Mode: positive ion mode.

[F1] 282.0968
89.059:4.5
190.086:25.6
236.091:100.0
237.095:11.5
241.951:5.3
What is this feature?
Ion C13H16NO6+, likely [M+H]+ of C13H15NO6; structure open. Estimated probability 0.72. Retention 2.7 min.
Peaks:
89.059 C4H9O2+
190.086 C11H12NO2+
236.091 C12H14NO4+

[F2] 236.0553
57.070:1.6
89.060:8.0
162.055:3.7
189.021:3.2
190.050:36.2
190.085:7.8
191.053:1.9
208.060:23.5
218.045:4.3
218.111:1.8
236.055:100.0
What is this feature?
Ion C11H10NO5+, likely [M+H]+ of C11H9NO5; structure open. Estimated probability 0.98. Retention 2.8 min.
Peaks:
162.055 C9H8NO2+
190.050 C10H8NO3+
208.060 C10H10NO4+
218.045 C11H8NO4+
236.055 precursor

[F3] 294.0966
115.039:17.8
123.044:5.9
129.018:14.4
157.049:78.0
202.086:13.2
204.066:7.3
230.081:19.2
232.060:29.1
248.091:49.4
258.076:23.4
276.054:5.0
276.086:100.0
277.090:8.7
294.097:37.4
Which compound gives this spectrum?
Ion C14H16NO6+, likely [M+H]+ of C14H15NO6; structure open. Estimated probability 0.84. Retention 2.9 min.
Peaks:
115.039 C5H7O3+
123.044 C7H7O2+
129.018 C5H5O4+
157.049 C7H9O4+
202.086 C12H12NO2+
204.066 C11H10NO3+
230.081 C13H12NO3+
232.060 C12H10NO4+
248.091 C13H14NO4+
258.076 C14H12NO4+
276.086 C14H14NO5+
294.097 precursor

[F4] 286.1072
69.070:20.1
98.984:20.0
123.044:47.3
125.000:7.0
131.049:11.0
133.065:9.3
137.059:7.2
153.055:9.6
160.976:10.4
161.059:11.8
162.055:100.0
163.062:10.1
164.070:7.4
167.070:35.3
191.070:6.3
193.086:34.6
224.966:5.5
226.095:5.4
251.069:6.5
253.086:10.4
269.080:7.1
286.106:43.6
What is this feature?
Composition C16H16NO4+; not identified further. Estimated probability 0.99. Retention 2.9 min.
Peaks:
69.070 C5H9+
123.044 C7H7O2+
131.049 C9H7O+
133.065 C9H9O+
137.059 C8H9O2+
153.055 C8H9O3+
161.059 C10H9O2+
162.055 C9H8NO2+
163.062 C9H9NO2+•
164.070 C9H10NO2+
167.070 C9H11O3+
191.070 C11H11O3+
193.086 C11H13O3+
251.069 C16H11O3+
269.080 C16H13O4+
286.106 precursor
Structure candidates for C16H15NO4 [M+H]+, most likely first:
Oc1ccc(CC2NC=Cc3cc(O)c(O)cc32)cc1O (in silico) 0.18
Oc1cc2c(cc1O)C1CNC(C2)c2cc(O)c(O)cc21 0.03
none of these 0.79

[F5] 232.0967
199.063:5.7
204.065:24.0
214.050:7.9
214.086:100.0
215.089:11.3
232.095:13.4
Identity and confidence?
Ion C13H14NO3+, likely [M+H]+ of C13H13NO3; structure open. Estimated probability 0.72. Retention 3.0 min.
Peaks:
204.065 C11H10NO3+
214.086 C13H12NO2+
232.095 precursor

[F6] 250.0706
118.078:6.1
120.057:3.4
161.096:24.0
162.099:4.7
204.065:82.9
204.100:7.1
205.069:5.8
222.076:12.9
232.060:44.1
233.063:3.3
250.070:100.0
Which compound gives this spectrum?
Ion C12H12NO5+, likely [M+H]+ of C12H11NO5; structure open. Estimated probability 0.87. Retention 3.0 min.
Peaks:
204.065 C11H10NO3+
222.076 C11H12NO4+
232.060 C12H10NO4+
250.070 precursor

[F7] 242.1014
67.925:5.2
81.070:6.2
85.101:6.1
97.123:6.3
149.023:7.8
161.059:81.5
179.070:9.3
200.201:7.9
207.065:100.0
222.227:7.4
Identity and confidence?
Ion C11H16NO5+, likely [M+NH4]+ of C11H12O5; structure open. Estimated probability 0.95. Retention 3.0 min.
Peaks:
81.070 C6H9+
85.101 C6H13+
149.023 C8H5O3+
161.059 C10H9O2+
179.070 C10H11O3+
207.065 C11H11O4+
Structure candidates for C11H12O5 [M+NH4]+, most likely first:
5-(3,4-dihydroxyphenyl)-4-oxopentanoic acid, O=C(O)CCC(=O)Cc1ccc(O)c(O)c1 0.07
O=C1CCC(Cc2cc(O)c(O)c(O)c2)O1 0.04
none of these 0.89

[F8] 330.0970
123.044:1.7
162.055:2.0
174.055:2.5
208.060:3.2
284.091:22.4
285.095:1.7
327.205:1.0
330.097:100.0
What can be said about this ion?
Ion C17H16NO6+, likely [M+H]+ of C17H15NO6; structure open. Estimated probability 0.90. Retention 3.0 min.
Peaks:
123.044 C7H7O2+
162.055 C9H8NO2+
174.055 C10H8NO2+
208.060 C10H10NO4+
284.091 C16H14NO4+
330.097 precursor

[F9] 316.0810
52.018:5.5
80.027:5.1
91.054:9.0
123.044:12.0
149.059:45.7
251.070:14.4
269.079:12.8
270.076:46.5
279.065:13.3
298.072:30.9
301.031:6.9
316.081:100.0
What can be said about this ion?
Tentative composition C16H14NO6+. Estimated probability 0.61. Retention 3.0 min.
Peaks:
52.018 C3H2N+
91.054 C7H7+
123.044 C7H7O2+
149.059 C9H9O2+
270.076 C15H12NO4+
298.072 C16H12NO5+
316.081 precursor

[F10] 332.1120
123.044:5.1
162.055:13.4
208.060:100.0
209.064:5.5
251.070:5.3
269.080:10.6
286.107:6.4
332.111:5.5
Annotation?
Ion C17H18NO6+, likely [M+H]+ of C17H17NO6; structure open. Class: Isoquinolines and derivatives. Estimated probability 0.99. Retention 3.1 min.
Peaks:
123.044 C7H7O2+
162.055 C9H8NO2+
208.060 C10H10NO4+
251.070 C16H11O3+
269.080 C16H13O4+
286.107 C16H16NO4+
332.111 precursor
Structure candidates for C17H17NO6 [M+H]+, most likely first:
O=C(O)C1(Cc2ccc(O)c(O)c2)NCCc2cc(O)c(O)cc21 0.16
O=C(O)C1Cc2cc(O)c(O)cc2C(Cc2ccc(O)c(O)c2)N1 (in silico) 0.16
none of these 0.68

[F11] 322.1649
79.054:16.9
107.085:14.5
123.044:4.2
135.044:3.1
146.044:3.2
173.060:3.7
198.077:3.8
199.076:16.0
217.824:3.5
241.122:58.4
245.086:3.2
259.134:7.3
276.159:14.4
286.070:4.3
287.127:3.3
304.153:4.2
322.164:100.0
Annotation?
Composition C17H24NO5+; not identified further. Estimated probability 0.92. Retention 3.1 min.
Peaks:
79.054 C6H7+
107.085 C8H11+
123.044 C7H7O2+
135.044 C8H7O2+
146.044 C5H8NO4+
173.060 C11H9O2+
198.077 C9H12NO4+
241.122 C16H17O2+
259.134 C16H19O3+
276.159 C16H22NO3+
287.127 C17H19O4+
304.153 C17H22NO4+
322.164 precursor

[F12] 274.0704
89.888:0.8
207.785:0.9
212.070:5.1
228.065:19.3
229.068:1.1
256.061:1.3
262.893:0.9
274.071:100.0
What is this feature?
Composition C14H12NO5+; not identified further. Estimated probability 0.93. Retention 3.1 min.
Peaks:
212.070 C13H10NO2+
228.065 C13H10NO3+
256.061 C14H10NO4+
274.071 precursor

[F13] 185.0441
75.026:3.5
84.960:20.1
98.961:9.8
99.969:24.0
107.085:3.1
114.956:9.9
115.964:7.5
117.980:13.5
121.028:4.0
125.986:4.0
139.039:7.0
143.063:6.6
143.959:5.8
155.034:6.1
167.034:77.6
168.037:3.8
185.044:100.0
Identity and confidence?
Ion C8H9O5+, likely [M+H]+ of C8H8O5; structure open. Estimated probability 0.93. Retention 3.2 min.
Peaks:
121.028 C7H5O2+
139.039 C7H7O3+
155.034 C7H7O4+
167.034 C8H7O4+
185.044 precursor

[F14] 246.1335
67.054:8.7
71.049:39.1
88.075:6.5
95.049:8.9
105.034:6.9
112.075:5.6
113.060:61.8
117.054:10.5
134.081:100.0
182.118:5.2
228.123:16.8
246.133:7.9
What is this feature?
Ion C11H20NO5+, likely [M+H]+ of C11H19NO5; structure open. Estimated probability 0.97. Retention 3.2 min.
Peaks:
67.054 C5H7+
71.049 C4H7O+
88.075 C4H10NO+
95.049 C6H7O+
105.034 C7H5O+
112.075 C6H10NO+
113.060 C6H9O2+
117.054 C5H9O3+
134.081 C5H12NO3+
182.118 C10H16NO2+
228.123 C11H18NO4+
246.133 precursor
Structure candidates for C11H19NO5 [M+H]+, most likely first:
CC(=CC(=O)NCCCC(O)C(=O)O)CCO (in silico) 0.16
none of these 0.84

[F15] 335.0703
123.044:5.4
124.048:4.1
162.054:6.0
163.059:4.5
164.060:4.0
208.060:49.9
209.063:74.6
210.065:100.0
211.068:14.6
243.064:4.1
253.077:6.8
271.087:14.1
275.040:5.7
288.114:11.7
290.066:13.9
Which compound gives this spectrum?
Not annotated. Retention 3.2 min.

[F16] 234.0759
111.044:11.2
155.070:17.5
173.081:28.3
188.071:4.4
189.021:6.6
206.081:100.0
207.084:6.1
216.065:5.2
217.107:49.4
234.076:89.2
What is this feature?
Ion C12H12NO4+, likely [M+H]+ of C12H11NO4; structure open. Estimated probability 0.97. Retention 3.3 min.
Peaks:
111.044 C6H7O2+
188.071 C11H10NO2+
206.081 C11H12NO3+
216.065 C12H10NO3+
234.076 precursor
Structure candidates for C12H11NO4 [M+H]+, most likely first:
4,8-dimethoxyquinoline-2-carboxylic acid, COc1cc(C(=O)O)nc2c(OC)cccc12 0.23
8-methoxy-5-methyl-4-oxo-1H-quinoline-2-carboxylic acid, COc1ccc(C)c2c(=O)cc(C(=O)O)[nH]c12 0.03
none of these 0.74

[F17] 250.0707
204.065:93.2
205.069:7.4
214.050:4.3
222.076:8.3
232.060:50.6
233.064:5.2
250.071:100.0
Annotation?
Ion C12H12NO5+, likely [M+H]+ of C12H11NO5; structure open. Estimated probability 0.85. Retention 3.3 min.
Peaks:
204.065 C11H10NO3+
214.050 C12H8NO3+
222.076 C11H12NO4+
232.060 C12H10NO4+
250.071 precursor

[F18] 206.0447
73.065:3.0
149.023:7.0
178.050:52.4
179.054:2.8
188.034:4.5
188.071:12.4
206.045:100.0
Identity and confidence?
Ion C10H8NO4+, likely [M+H]+ of C10H7NO4; structure open. Estimated probability 0.99. Retention 3.3 min.
Peaks:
149.023 C8H5O3+
178.050 C9H8NO3+
188.034 C10H6NO3+
206.045 precursor

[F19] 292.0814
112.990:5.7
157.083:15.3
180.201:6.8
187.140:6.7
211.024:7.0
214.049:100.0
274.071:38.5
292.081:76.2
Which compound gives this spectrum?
Tentative composition C14H14NO6+. Estimated probability 0.83. Retention 3.4 min.
Peaks:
211.024 C9H7O6+
214.049 C12H8NO3+
274.071 C14H12NO5+
292.081 precursor

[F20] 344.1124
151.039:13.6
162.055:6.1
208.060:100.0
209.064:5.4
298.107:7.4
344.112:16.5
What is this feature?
Ion C18H18NO6+, likely [M+H]+ of C18H17NO6; structure open. Estimated probability 0.78. Retention 3.4 min.
Peaks:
151.039 C8H7O3+
162.055 C9H8NO2+
208.060 C10H10NO4+
298.107 C17H16NO4+
344.112 precursor

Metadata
Organisms in the study include: Aspergillaceae sp., Meruliaceae sp.
Acquired on: Q Exactive Plus
Study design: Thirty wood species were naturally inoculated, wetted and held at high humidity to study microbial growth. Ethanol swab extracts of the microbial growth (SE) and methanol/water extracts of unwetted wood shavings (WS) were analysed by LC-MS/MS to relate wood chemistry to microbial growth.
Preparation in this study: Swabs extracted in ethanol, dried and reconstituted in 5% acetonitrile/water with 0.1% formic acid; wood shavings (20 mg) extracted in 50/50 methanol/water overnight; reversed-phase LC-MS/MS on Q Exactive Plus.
Material: unwetted wood shavings
Extract: 50/50 methanol/water
Dataset: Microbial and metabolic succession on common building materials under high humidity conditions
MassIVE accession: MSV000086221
